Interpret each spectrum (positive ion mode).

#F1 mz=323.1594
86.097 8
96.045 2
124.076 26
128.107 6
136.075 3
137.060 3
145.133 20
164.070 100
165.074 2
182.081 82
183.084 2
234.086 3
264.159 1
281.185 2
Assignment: Tentative composition C16H23N2O5+. Confidence 0.51. Eluted at 8.5 min.

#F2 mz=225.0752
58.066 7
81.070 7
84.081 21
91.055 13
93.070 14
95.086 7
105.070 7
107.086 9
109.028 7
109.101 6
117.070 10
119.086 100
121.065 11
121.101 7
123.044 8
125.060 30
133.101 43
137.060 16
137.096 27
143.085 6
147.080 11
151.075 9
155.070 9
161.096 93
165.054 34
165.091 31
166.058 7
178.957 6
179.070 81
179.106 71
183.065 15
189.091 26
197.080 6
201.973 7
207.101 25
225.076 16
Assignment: Formula only (level 4): ion C11H13O5+; adduct uncertain. Eluted at 8.5 min.

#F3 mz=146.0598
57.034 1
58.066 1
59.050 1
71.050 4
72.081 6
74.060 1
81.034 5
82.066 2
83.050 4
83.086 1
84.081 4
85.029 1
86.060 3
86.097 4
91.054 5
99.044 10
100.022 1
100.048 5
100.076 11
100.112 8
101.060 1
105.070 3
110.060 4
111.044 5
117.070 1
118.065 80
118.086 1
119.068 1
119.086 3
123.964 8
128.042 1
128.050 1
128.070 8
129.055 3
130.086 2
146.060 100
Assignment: Ion formula C9H8NO+; adduct and structure open. Confidence 0.99. Eluted at 8.6 min.

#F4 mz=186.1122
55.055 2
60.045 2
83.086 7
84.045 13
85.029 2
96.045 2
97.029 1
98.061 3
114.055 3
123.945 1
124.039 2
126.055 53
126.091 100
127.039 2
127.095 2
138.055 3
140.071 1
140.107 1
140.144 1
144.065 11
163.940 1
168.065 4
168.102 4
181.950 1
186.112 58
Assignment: Ion formula C9H16NO3+; adduct and structure open. Confidence 0.98. Eluted at 8.6 min.

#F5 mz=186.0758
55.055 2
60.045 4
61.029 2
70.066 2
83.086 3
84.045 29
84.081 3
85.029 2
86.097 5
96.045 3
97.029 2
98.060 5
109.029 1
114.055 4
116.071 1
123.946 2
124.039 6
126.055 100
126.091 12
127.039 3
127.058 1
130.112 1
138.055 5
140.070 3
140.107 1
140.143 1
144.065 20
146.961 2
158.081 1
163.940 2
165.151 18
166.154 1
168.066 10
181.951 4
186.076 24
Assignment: Ion formula C8H12NO4+; adduct and structure open. Confidence 1.00. Eluted at 8.7 min.
Chance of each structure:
- CC(=O)NC1C2OCC(O2)C(O)C1O as [M+H-H2O]+: 6%
- N-acetylglucosamine, CC(=O)NC1C(O)OC(CO)C(O)C1O as [M+H-2H2O]+: 5%
- CC(=O)NC1=CC(O)C(CO)OC1O as [M+H-H2O]+: 3%
- none of these: 86%

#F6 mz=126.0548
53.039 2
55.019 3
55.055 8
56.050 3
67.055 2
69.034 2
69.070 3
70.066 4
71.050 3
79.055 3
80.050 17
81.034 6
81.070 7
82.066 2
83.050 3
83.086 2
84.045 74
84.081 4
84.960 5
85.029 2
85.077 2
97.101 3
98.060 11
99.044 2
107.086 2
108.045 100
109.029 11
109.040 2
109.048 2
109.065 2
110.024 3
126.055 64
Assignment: Ion C6H8NO2+, likely [M+H]+ of C6H7NO2; structure open. Confidence 0.92. Eluted at 8.8 min.
Chance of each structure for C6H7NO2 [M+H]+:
- 4-Aminocatechol, Nc1ccc(O)c(O)c1: 7%
- 3-aminobenzene-1,2-diol, Nc1cccc(O)c1O: 3%
- 4-aminobenzene-1,3-diol, Nc1ccc(O)cc1O: 3%
- none of these: 87%

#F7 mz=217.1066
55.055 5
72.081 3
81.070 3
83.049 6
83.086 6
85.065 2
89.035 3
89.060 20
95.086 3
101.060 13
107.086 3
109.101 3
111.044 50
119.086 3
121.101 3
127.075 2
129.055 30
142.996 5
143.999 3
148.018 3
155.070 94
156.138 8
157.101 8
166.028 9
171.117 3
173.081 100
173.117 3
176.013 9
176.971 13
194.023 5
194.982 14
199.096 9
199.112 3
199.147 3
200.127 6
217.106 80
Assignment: Ion formula C10H17O5+; adduct and structure open. Confidence 0.99. Eluted at 8.9 min.
Chance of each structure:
- Lactone G (AA-DEG), O=C1CCCCC(=O)OCCOCCO1 as [M+H]+: 30%
- bis(2-hydroxyethyl) hexanedioate, O=C(CCCCC(=O)OCCO)OCCO as [M+H-H2O]+: 10%
- 6-[2-(2-hydroxyethoxy)ethoxy]-6-oxohexanoic acid, O=C(O)CCCCC(=O)OCCOCCO as [M+H-H2O]+: 9%
- none of these: 51%

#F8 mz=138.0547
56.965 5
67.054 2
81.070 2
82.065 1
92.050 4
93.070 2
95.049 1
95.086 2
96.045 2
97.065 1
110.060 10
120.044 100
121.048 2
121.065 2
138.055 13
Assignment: Ion formula C7H8NO2+; adduct and structure open. Confidence 1.00. Eluted at 8.9 min.

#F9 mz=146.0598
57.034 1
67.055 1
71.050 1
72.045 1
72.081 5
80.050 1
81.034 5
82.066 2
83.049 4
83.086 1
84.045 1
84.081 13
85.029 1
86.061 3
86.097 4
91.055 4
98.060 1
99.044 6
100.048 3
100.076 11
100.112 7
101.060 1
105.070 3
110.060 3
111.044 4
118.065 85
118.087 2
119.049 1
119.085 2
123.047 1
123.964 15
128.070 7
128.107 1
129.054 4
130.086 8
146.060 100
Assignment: Ion formula C9H8NO+; adduct and structure open. Confidence 1.00. Eluted at 9.1 min.

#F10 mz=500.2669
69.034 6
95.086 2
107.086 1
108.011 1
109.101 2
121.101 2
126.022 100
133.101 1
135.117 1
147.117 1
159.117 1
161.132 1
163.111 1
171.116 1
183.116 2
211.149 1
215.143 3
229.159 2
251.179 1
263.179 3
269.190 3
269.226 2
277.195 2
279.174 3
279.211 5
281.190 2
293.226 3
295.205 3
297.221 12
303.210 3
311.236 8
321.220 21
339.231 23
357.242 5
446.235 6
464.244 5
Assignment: Ion formula C25H42NO7S+; adduct and structure open. Confidence 0.91. Eluted at 9.5 min.
Chance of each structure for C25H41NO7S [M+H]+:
- CC(CC(=O)NCCS(=O)(=O)O)C1CCC2C3C(O)C(O)C4CC(=O)CCC4(C)C3CCC12C (in silico): 11%
- CC(CC(=O)NCCS(=O)(=O)O)C1CCC2C3CC(=O)C4CC(O)C(O)CC4(C)C3CCC12C (in silico): 5%
- none of these: 84%

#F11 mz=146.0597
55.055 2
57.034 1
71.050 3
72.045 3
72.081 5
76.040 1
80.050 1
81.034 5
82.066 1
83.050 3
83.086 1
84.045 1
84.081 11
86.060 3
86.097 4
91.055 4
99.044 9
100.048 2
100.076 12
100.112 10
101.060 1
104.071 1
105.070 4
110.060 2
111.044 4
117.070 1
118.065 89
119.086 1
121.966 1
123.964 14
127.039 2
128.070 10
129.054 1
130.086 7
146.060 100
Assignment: Ion formula C9H8NO+; adduct and structure open. Confidence 1.00. Eluted at 9.6 min.

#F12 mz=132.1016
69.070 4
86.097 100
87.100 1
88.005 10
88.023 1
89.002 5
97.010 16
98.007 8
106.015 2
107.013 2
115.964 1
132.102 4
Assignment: Ion C6H14NO2+, likely [M+H]+ of C6H13NO2; structure open. Confidence 1.00. Eluted at 9.6 min.
Chance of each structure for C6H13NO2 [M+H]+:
- Leucine, CC(C)CC(N)C(=O)O: 13%
- Isoleucine, CCC(C)C(N)C(=O)O: 6%
- Norleucine, CCCCC(N)C(=O)O: 4%
- none of these: 77%

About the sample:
Sample origin: Mus musculus
Treatment: high-fat diet
Project: The effect of Hyperoside in High-fat Fed mus on Metabolism
